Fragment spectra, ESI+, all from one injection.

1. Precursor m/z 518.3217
86.0965 16 C5H12N+
104.1069 100 C5H14NO+
146.9818 15 C2H5NaO4P+
313.2730 6 C19H37O3+
459.2483 28 C21H41NaO7P+ loss of C3H9N
518.3210 6 precursor
-> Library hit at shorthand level: LPC 16:0 | C24H50NO7P | [M+Na]+. Belongs to lysophosphatidylcholine. RT = 373 s

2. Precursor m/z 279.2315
57.0703 8 C4H9+
67.0545 72 C5H7+
69.0702 17 C5H9+
79.0543 12 C6H7+
81.0700 100 C6H9+
83.0856 14 C6H11+
93.0699 24 C7H9+
95.0855 100 C7H11+
97.1011 8 C7H13+
107.0855 23 C8H11+
109.1012 48 C8H13+
119.0855 9 C9H11+
121.1011 34 C9H13+
123.1167 25 C9H15+
131.0855 13 C10H11+
133.1012 9
135.1168 27 C10H15+
137.1324 12 C10H17+
145.1011 13 C11H13+
147.1169 8 C11H15+
149.0961 14 C10H13O+
149.1324 11 C11H17+
151.1481 9 C11H19+
159.1169 10
163.1117 18 C11H15O+
163.1481 8 C12H19+
165.1639 8 C12H21+
173.1326 11
177.1274 9 C12H17O+
181.1221 11 C11H17O2+ loss of C7H14
195.1379 11 C12H19O2+ loss of C6H12
209.1535 9 C13H21O2+ loss of C5H10
219.2110 7 C16H27+ loss of C2H4O2
243.2106 18 C18H27+ loss of 2 H2O
261.2209 15 C18H29O+ loss of H2O
279.2311 64 precursor
-> Composition C18H31O2+; not identified further. Class: Fatty Acyls. Estimated probability 1.00. RT = 375 s

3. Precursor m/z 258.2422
57.0703 16 C4H9+
58.0656 3
62.0604 14 C2H8NO+
71.0858 9 C5H11+
72.0446 13 C3H6NO+
85.1013 4
212.2372 11 C14H30N+ loss of CH2O2
230.2479 100 C14H32NO+ loss of CO
231.2513 6
240.2321 38 C15H30NO+ loss of H2O
258.2423 78 precursor
-> Composition C15H32NO2+; not identified further. Class: Carboxylic acids and derivatives. Estimated probability 1.00. RT = 375 s

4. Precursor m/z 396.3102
55.0547 3
60.0812 16 C3H10N+
69.0702 7 C5H9+
81.0700 4 C6H9+
83.0857 4
85.0285 100 C4H5O2+
89.0597 6
95.0855 5 C7H11+
144.1020 4
396.3111 39 precursor
-> Composition C23H42NO4+; not identified further. Class: Fatty Acyls. Estimated probability 1.00. RT = 376 s

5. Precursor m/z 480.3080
55.0547 6 C4H7+
57.0703 9 C4H9+
62.0604 25 C2H8NO+
67.0545 8 C5H7+
69.0702 18 C5H9+
71.0859 6 C5H11+
81.0700 20 C6H9+
83.0856 13 C6H11+
87.0442 10 C4H7O2+
89.0597 16 C4H9O2+
93.0699 5 C7H9+
95.0855 21 C7H11+
97.1012 10 C7H13+
107.0854 6 C8H11+
109.1012 13 C8H13+
121.1012 9 C9H13+
123.1168 7 C9H15+
133.0860 7
135.1167 7 C10H15+
149.1327 4 C11H17+
155.0103 6 C3H8O5P+
165.0911 51 C10H13O2+
166.0955 8
199.1689 6 C12H23O2+
205.1224 13 C13H17O2+
225.1852 15 C14H25O2+
227.2007 21 C14H27O2+
265.2522 4 C18H33O+
308.2936 8 C20H38NO+
339.2896 100 C21H39O3+
340.2927 7
359.2192 6 C15H36O7P+
415.1824 8
419.2416 8
425.3428 5
447.3451 5
-> lysophosphatidylethanolamine; LPE 18:1; C23H46NO7P; [M+H]+. RT = 378 s

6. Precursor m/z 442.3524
55.0548 5 C4H7+
57.0703 14 C4H9+
60.0812 23 C3H10N+
67.0546 11 C5H7+
69.0702 14 C5H9+
71.0858 15 C5H11+
81.0700 26 C6H9+
83.0856 14 C6H11+
85.0285 65 C4H5O2+
91.0542 5 C7H7+
93.0699 6 C7H9+
95.0855 20 C7H11+
97.1012 14 C7H13+
105.0698 7 C8H9+
107.0855 8 C8H11+
109.1012 14 C8H13+
111.1168 7 C8H15+
119.0855 8 C9H11+
121.1012 8 C9H13+
123.1168 15 C9H15+
133.1012 10
135.1167 6 C10H15+
141.1273 17 C9H17O+
144.1020 8 C7H14NO2+
147.1168 9 C11H15+
149.1326 5 C11H17+
161.1325 7 C12H17+
162.1125 11 C7H16NO3+
165.0911 29 C10H13O2+
166.0860 5 C9H12NO2+
203.1795 8 C15H23+
245.2263 6
253.2521 5 C17H33O+
263.2365 6 C18H31O+
299.2573 14 C18H35O3+
442.3526 100 precursor
-> Level 3: CAR 18:1;O | C25H47NO5 | [M+H]+. RT = 379 s

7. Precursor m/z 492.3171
57.0704 5 C4H9+
67.0545 11 C5H7+
69.0338 32 C4H5O+
69.0702 9 C5H9+
71.0495 7 C4H7O+
71.0858 5 C5H11+
79.0544 12 C6H7+
81.0336 10 C5H5O+
81.0700 25 C6H9+
83.0493 6 C5H7O+
83.0856 5 C6H11+
87.0441 6 C4H7O2+
89.0598 14 C4H9O2+
91.0542 20 C7H7+
93.0700 18 C7H9+
95.0855 29 C7H11+
97.0649 5 C6H9O+
105.0699 25 C8H9+
107.0855 12 C8H11+
109.1012 8 C8H13+
119.0856 50 C9H11+
121.1012 15 C9H13+
133.0864 7
133.1012 31
135.1168 19 C10H15+
137.0961 9 C9H13O+
161.1326 93 C12H17+
162.1360 4
175.1484 6 C13H19+
179.1431 100 C12H19O+
227.2002 5 C14H27O2+
239.1642 58 C14H23O3+
299.1847 38 C16H27O5+
341.1969 7
359.2070 10 C18H31O7+
447.3478 5
-> C24H46NO9+; most likely C24H42O9 as [M+NH4]+. No structure assigned. Estimated probability 0.96. RT = 380 s

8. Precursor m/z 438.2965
57.0710 3
67.0553 4
69.0709 5
79.0544 3 C6H7+
81.0700 7 C6H9+
83.0857 4 C6H11+
84.0809 11 C5H10N+
93.0699 5
95.0855 9 C7H11+
107.0855 5
109.1012 4
119.0855 4
121.1012 5
135.1168 4
155.0103 8 C3H8O5P+
177.1637 4
199.1693 4
217.1953 4
227.2013 4
266.2840 100 C18H36N+
267.2874 8
284.2944 44 C18H38NO+
285.2980 3
317.2084 6
364.2612 5 C18H39NO4P+ loss of C3H6O2
377.2302 12
378.2331 6
379.2076 9
420.2869 18 C21H43NO5P+ loss of H2O
-> Tentative: LPE O-16:1 (C21H44NO6P, [M+H]+). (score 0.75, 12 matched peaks). RT = 380 s

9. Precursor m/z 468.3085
57.0704 13 C4H9+
62.0605 24 C2H8NO+
67.0546 6 C5H7+
69.0702 6 C5H9+
71.0859 12 C5H11+
81.0701 13 C6H9+
83.0857 7 C6H11+
85.0286 3
85.1014 7 C6H13+
87.0441 4
89.0598 14 C4H9O2+
93.0700 6 C7H9+
95.0855 16 C7H11+
97.1012 7 C7H13+
107.0855 6 C8H11+
109.1012 9 C8H13+
121.1011 7 C9H13+
123.1167 6 C9H15+
133.0858 6
135.1168 6 C10H15+
149.1327 7 C11H17+
155.0105 8 C3H8O5P+
199.1692 4
205.1956 7 C15H25+
227.2004 4
233.1154 7
287.1972 8
293.1357 16
296.2950 8 C19H38NO+
327.2893 100 C20H39O3+
328.2922 10
347.2195 27
348.2229 13
353.1575 36
407.2392 29
408.2422 14
-> Lipid: LPE 17:0 (C22H46NO7P, [M+H]+). RT = 382 s

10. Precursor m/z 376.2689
55.0547 8 C4H7+
57.0703 4
67.0546 18 C5H7+
69.0702 8 C5H9+
81.0700 48 C6H9+
83.0856 40 C6H11+
95.0855 66 C7H11+
96.0889 3
97.1012 57 C7H13+
109.1012 100 C8H13+
110.1046 4
111.1168 4
121.1011 7 C9H13+
123.1168 97 C9H15+
124.1202 4
135.1168 5 C10H15+
137.1324 10 C10H17+
179.1794 56 C13H23+
180.1828 3
247.2420 4
265.2519 5 C18H33O+
339.2893 5
-> C19H38NO6+; most likely C19H34O6 as [M+NH4]+. No structure assigned. Estimated probability 0.99. RT = 385 s.
Chance of each structure for C19H34O6 [M+NH4]+: (8,10-diacetyloxy-5,7,9-trimethyldecyl) acetate, CC(=O)OCCCCC(C)CC(C)C(OC(C)=O)C(C)COC(C)=O, p=0.08; 2,2-bis(acetyloxymethyl)undecyl acetate, CCCCCCCCCC(COC(C)=O)(COC(C)=O)COC(C)=O, p=0.06; CCCCCCCCCCC(OC(C)=O)C(COC(C)=O)OC(C)=O (in silico), p=0.03; not listed, p=0.83

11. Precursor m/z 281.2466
55.0547 38 C4H7+
57.0704 33 C4H9+
67.0546 23 C5H7+
69.0702 100 C5H9+
71.0858 17 C5H11+
81.0700 53 C6H9+
83.0857 85 C6H11+
91.0542 11 C7H7+
93.0699 19 C7H9+
95.0855 54 C7H11+
97.0648 9 C6H9O+
97.1012 89 C7H13+
105.0699 17 C8H9+
107.0855 22 C8H11+
109.1012 40 C8H13+
111.1168 41 C8H15+
119.0856 24 C9H11+
121.1012 24 C9H13+
123.1168 22 C9H15+
125.1325 12 C9H17+
133.1012 34
135.1168 20 C10H15+
137.0963 11 C9H13O+
137.1324 9 C10H17+
147.1168 28 C11H15+
149.1326 20 C11H17+
151.1118 12 C10H15O+
161.1326 27
163.1482 15 C12H19+
165.1275 13 C11H17O+
175.1482 18
179.1432 12 C12H19O+
189.1638 12
221.2265 10 C16H29+ loss of C2H4O2
245.2263 49 C18H29+ loss of 2 H2O
263.2368 31 C18H31O+ loss of H2O
-> Composition C18H33O2+; not identified further. Class: Fatty Acyls. Estimated probability 1.00. RT = 388 s

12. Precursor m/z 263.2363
55.0547 7 C4H7+
57.0704 15 C4H9+
67.0546 44 C5H7+
69.0702 16 C5H9+
71.0859 10 C5H11+
79.0544 10 C6H7+
81.0700 84 C6H9+
83.0857 16 C6H11+
85.0649 6 C5H9O+
91.0543 10 C7H7+
93.0699 20 C7H9+
95.0855 88 C7H11+
97.1013 10 C7H13+
99.0805 6 C6H11O+
105.0699 15 C8H9+
107.0856 18 C8H11+
109.1012 61 C8H13+
119.0855 21 C9H11+
121.1012 27 C9H13+
123.1168 31 C9H15+
133.1011 29
135.1169 19 C10H15+
137.1326 11 C10H17+
147.1169 23 C11H15+
149.1326 19 C11H17+
151.1481 7 C11H19+
161.1326 23 C12H17+
163.1481 16 C12H19+
165.1639 14 C12H21+ loss of C6H10O
175.1483 16 C13H19+ loss of C5H12O
179.1794 9 C13H23+ loss of C5H8O
189.1640 10 C14H21+ loss of C4H10O
199.0639 6
245.2263 71 C18H29+ loss of H2O
246.2292 6
263.2367 100 precursor
-> Composition C18H31O+; not identified further. Estimated probability 1.00. RT = 388 s

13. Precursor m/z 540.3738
57.0703 8 C4H9+
71.0858 11 C5H11+
73.0286 4 C3H5O2+
85.1012 10 C6H13+
87.0441 7 C4H7O2+
89.0597 28 C4H9O2+
103.0389 11 C4H7O3+
121.0648 5 C8H9O+
133.0859 14
177.1121 5 C8H17O4+
227.2006 100 C14H27O2+
228.2039 6
285.2056 5 C16H29O4+
-> C26H54NO10+; most likely C26H50O10 as [M+NH4]+. No structure assigned. Estimated probability 0.98. RT = 400 s

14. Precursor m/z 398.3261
60.0812 12 C3H10N+
85.0284 100 C4H5O2+
339.2530 3
398.3265 41 precursor
-> Composition C23H44NO4+; not identified further. Class: Fatty Acyls. Estimated probability 1.00. RT = 403 s

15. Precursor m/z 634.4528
57.0704 15 C4H9+ (piece *CCCC)
71.0858 34 C5H11+ (piece *CCCCC)
85.1013 21 C6H13+ (piece *CCCCCC)
87.0441 21 C4H7O2+
89.0597 100 C4H9O2+ (piece *CCOCCO)
93.0699 4 C7H9+
121.0648 20 C8H9O+
131.0703 7 C6H11O3+
133.0859 60
135.0804 3 C9H11O+
147.0804 9 C10H11O+
149.0962 5 C10H13O+
163.1116 3 C11H15O+
165.0911 12 C10H13O2+
177.1123 15 C8H17O4+ (piece *CCOCCOCCOCCO)
209.1174 4 C12H17O3+
247.2055 19 C17H27O+ (piece *CCOc1ccc(CCCCCCCCC)cc1)
257.2263 4
291.2313 22 C19H31O2+ (piece *CCOCCOc1ccc(CCCCCCCCC)cc1)
335.2578 4 C21H35O3+ (piece *CCOCCOCCOc1ccc(CCCCCCCCC)cc1)
-> C33H60O10, seen as [M+NH4]+. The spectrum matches Nonoxynol-9, CCCCCCCCCc1ccc(OCCOCCOCCOCCOCCOCCOCCOCCOCCO)cc1 (MSI level 2). Belongs to Benzenoids > Phenol ethers. RT = 403 s

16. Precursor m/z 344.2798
55.0547 4
57.0703 5 C4H9+
67.0545 5 C5H7+
69.0702 11 C5H9+
71.0857 4
76.0395 100 C2H6NO2+
81.0700 10 C6H9+
83.0856 10 C6H11+
89.0598 20
93.0698 5 C7H9+
95.0856 11 C7H11+
97.0649 3
97.1013 11 C7H13+
107.0856 6 C8H11+
109.1012 5 C8H13+
111.1168 4 C8H15+
116.0705 3
121.1012 12 C9H13+
133.0860 13
135.1168 10 C10H15+
149.1326 4 C11H17+
233.2267 7 C17H29+
251.2370 6 C17H31O+ loss of C2H7NO3
284.2944 8
326.2693 16 C19H36NO3+ loss of H2O
326.3059 5
327.2017 5
-> Composition C19H38NO4+; not identified further. Class: Carboxylic acids and derivatives. Estimated probability 1.00. RT = 405 s

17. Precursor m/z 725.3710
67.0546 61 C5H7+
71.0858 25 C5H11+
79.0544 63 C6H7+
81.0700 82 C6H9+
87.0441 39 C4H7O2+
89.0597 93 C4H9O2+
91.0543 65 C7H7+
93.0699 89 C7H9+
95.0855 100 C7H11+
105.0699 70 C8H9+
107.0855 62 C8H11+
109.1012 39 C8H13+
117.0699 38 C9H9+
119.0855 77 C9H11+
121.1012 52 C9H13+
129.0698 24 C10H9+
131.0855 65 C10H11+
133.0858 51
133.1011 64
135.1169 35 C10H15+
145.1013 59 C11H13+
147.1169 53 C11H15+
157.1012 28 C12H13+
159.1169 45 C12H15+
161.1324 29 C12H17+
171.1168 31 C13H15+
173.1326 34 C13H17+
185.1326 24 C14H17+
187.1480 26 C14H19+
199.1480 25 C15H19+
425.2657 49
485.2868 54
545.3091 46 C31H45O8+
605.3292 36 C33H49O10+
665.3501 48 C35H53O12+ loss of C2H4O2
725.3718 92 precursor
-> Formula C37H56O14 ([M+H]+), rings plus double bonds: 10. No structure assigned. RT = 406 s

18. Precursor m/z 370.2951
57.0703 26 C4H9+
71.0858 55 C5H11+
85.1013 36 C6H13+
89.0597 51
93.0699 12 C7H9+
95.0491 4 C6H7O+
95.0856 3
98.9753 3
121.0648 94 C8H9O+
133.0859 26
139.0753 9 C8H11O2+
147.0804 5 C10H11O+
165.0911 67 C10H13O2+
166.0946 3
209.1173 5
227.1279 100 C12H19O4+
228.1312 6
-> C21H40NO4+; most likely C21H36O4 as [M+NH4]+. No structure assigned. Class: Phenol ethers. Estimated probability 0.97. RT = 407 s.
Chance of each structure for C21H36O4 [M+NH4]+: CCCCCCC(C)(C)c1ccc(OCCOCCOCCO)cc1, p=0.29; not listed, p=0.71

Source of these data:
Species: Homo sapiens
Mass spectrometer: Q Exactive
Study design: Untargeted metabolomics of stool from healthy participants, part of a study of eating behavior development.
Method: C18 RP-UHPLC, Q Exactive, positive mode
Extract: ethanol-water (9:1)
Clinical group: healthy
Material: stool
Project: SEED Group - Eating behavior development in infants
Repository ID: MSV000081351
